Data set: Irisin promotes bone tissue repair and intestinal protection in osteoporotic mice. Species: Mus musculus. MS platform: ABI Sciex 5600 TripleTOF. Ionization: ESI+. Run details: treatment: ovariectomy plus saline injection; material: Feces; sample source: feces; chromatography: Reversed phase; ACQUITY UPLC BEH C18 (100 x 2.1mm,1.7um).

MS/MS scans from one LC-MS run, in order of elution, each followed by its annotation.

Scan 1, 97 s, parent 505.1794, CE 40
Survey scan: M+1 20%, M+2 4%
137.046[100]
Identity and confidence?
The ion is C20H25N8O8+. Class: Purine nucleosides.
Structure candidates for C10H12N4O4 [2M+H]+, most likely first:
Deoxyinosine, O=c1[nH]cnc2c1ncn2C1CC(O)C(CO)O1 0.30
other 0.70

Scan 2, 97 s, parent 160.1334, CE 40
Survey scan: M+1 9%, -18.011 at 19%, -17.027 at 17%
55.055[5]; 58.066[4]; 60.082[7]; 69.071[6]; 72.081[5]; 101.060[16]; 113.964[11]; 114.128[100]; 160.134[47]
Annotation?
The ion is C8H18NO2+. Class: Carboxylic acids and derivatives.
Assigned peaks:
160.134 C8H18NO2+ (precursor)
114.128 C7H16N+ loss of CH2O2
101.060 C5H9O2+ loss of C3H9N
72.081 C4H10N+ loss of C4H8O2
69.071 C5H9+ loss of C3H9NO2
60.082 C3H10N+ loss of C5H8O2
58.066 C3H8N+ loss of C5H10O2
55.055 C4H7+ loss of C4H11NO2

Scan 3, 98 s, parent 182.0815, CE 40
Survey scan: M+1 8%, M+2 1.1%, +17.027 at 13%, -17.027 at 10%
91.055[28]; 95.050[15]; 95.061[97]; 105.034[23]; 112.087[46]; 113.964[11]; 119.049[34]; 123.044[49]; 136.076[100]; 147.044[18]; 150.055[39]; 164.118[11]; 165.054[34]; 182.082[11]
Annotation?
The ion is C9H12NO3+. Class: Carboxylic acids and derivatives.
Assigned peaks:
182.082 C9H12NO3+ (precursor)
165.054 C9H9O3+ loss of NH3
150.055 C8H8NO2+ loss of CH4O
147.044 C9H7O2+ loss of H2O + NH3
136.076 C8H10NO+ loss of CH2O2
123.044 C7H7O2+ loss of C2H5NO
119.049 C8H7O+ loss of CH5NO2
105.034 C7H5O+ loss of C2H7NO2
95.050 C6H7O+ loss of C3H5NO2
91.055 C7H7+ loss of C2H5NO3
